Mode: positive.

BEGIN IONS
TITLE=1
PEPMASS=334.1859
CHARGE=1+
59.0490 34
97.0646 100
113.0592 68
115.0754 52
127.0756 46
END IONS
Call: Ion formula probably C15H28NO7+. (p = 0.54). Elutes at 16.2 min. Energy setting: 30.
Peak assignments: 59.0490 C3H7O+ | 97.0646 C6H9O+ | 113.0592 C6H9O2+ | 115.0754 C6H11O2+ | 127.0756 C7H11O2+

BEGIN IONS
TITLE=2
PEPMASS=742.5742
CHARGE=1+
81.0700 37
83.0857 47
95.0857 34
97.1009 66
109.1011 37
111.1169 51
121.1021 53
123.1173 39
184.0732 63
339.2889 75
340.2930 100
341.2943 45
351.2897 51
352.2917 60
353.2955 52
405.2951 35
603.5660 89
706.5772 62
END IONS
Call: [M+H]+ of PC O-34:3, C42H80NO7P (rule-based lipid annotation). Sum composition; the individual chains are not resolved. Elutes at 16.2 min. Energy setting: 30.
Peak assignments: 81.0700 C6H9+ | 83.0857 C6H11+ | 95.0857 C7H11+ | 97.1009 C7H13+ | 109.1011 C8H13+ | 111.1169 C8H15+ | 123.1173 C9H15+ | 184.0732 C5H15NO4P+ | 339.2889 C21H39O3+ | 351.2897 C22H39O3+

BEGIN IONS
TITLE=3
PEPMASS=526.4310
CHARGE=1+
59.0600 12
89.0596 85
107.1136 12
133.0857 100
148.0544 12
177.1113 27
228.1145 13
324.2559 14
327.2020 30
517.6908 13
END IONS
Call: Likely formula C27H56O8 ([M+NH4]+, ion C27H60NO8+). Class: Organooxygen compounds. (p = 0.95). Elutes at 16.2 min. Energy setting: 30.
Structure candidates for C27H56O8 [M+NH4]+, most likely first: CCCCCCCCCCCCCOCCOCCOCCOCCOCCOCCOCCO: 19% | CCCCCCCCCCCC(C)OCCOCCOCCOCCOCCOCCOCCO (in silico): 10% | none of these: 71%

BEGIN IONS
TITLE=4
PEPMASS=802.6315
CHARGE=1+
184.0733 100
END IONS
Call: Lipid PC 37:1 (C45H88NO8P, [M+H]+); chains and positions are not fixed. (p = 1.00). Elutes at 16.2 min. Energy setting: 30.
Peak assignments: 184.0733 C5H15NO4P+

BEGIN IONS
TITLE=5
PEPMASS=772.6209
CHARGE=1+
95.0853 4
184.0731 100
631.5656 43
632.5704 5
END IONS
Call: Lipid PC O-36:2 (C44H86NO7P, [M+H]+); chains and positions are not fixed. (p = 0.96). Elutes at 16.2 min. Energy setting: 30.
Peak assignments: 95.0853 C7H11+ | 184.0731 C5H15NO4P+ | 631.5656 C41H75O4+ (C3H12NO3P lost)

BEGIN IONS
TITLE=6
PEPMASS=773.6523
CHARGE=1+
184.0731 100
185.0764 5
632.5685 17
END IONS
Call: Lipid SM 39:1;O2 (C44H89N2O6P, [M+H]+); chains and positions are not fixed. (p = 0.94). Elutes at 16.2 min. Energy setting: 30.
Peak assignments: 184.0731 C5H15NO4P+

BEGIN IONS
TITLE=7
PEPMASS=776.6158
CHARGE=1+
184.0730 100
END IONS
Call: [M+H]+ of PC 35:0, C43H86NO8P (rule-based lipid annotation). Elutes at 16.2 min. Energy setting: 30.
Peak assignments: 184.0730 C5H15NO4P+

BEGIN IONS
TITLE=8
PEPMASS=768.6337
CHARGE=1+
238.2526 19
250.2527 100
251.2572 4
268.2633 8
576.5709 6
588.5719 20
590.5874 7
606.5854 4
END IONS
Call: Likely formula C45H85NO8 ([M+H]+, ion C45H86NO8+). (p = 0.99). Elutes at 16.2 min. Energy setting: 30.
Peak assignments: 238.2526 C16H32N+ | 250.2527 C17H32N+ | 268.2633 C17H34NO+ | 576.5709 C38H74NO2+ (C7H12O6 lost) | 588.5719 C39H74NO2+ (C6H12O6 lost) | 590.5874 C39H76NO2+ (C6H10O6 lost)

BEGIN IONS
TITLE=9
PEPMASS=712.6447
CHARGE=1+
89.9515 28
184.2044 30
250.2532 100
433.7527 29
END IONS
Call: Composition C43H86NO6+; not identified further. (p = 0.94). Elutes at 16.2 min. Energy setting: 30.
Peak assignments: 250.2532 C17H32N+

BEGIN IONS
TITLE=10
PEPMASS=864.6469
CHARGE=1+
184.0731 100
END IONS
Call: phosphatidylcholine; PC 42:5; C50H90NO8P; [M+H]+. Elutes at 16.2 min. Energy setting: 30.
Peak assignments: 184.0731 C5H15NO4P+

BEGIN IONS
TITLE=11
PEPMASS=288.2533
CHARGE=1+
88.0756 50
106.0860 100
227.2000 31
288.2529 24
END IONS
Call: Lauryl diethanolamide, CCCCCCCCCCCC(=O)N(CCO)CCO or a close isomer (C16H33NO3, [M+H]+). Class: Fatty Acyls. (p = 0.99). Elutes at 16.2 min. Energy setting: 30.
Peak assignments: 88.0756 C4H10NO+ | 106.0860 C4H12NO2+ (C12H22O lost) | 227.2000 C14H27O2+ (C2H7NO lost) | 288.2529 C16H34NO3+ precursor
Structure candidates for C16H33NO3 [M+H]+, most likely first: Lauryl diethanolamide, CCCCCCCCCCCC(=O)N(CCO)CCO: 16% | none of these: 84%

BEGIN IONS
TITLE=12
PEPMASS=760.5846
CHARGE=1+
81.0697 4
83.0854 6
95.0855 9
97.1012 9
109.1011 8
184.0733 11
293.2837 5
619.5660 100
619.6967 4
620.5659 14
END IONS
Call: Composition C42H83NO8P+; not identified further. Class: Glycerophospholipids. (p = 1.00). Elutes at 16.2 min. Energy setting: 30.
Peak assignments: 81.0697 C6H9+ | 83.0854 C6H11+ | 95.0855 C7H11+ | 97.1012 C7H13+ | 109.1011 C8H13+ | 184.0733 C5H15NO4P+ | 293.2837 C20H37O+ | 619.5660 C40H75O4+ (C2H8NO4P lost)

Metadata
Organism or sample type: Caenorhabditis elegans
Acquired on: Thermo Orbitrap ID-X Tribrid
Sample metadata: time: day 1 adult; medium: NGM plates with OP50, 51 mM NaCl; method: positive mode lipidomics, C18; genotype: osm-8(dr170) ptr-23(dr180) double mutant; material: whole worms (day 1 adults); chromatography: Reversed phase; Thermo Accucore Vanquish C18+ UHPLC (100 x 2.1mm, 1.5um)
Dataset: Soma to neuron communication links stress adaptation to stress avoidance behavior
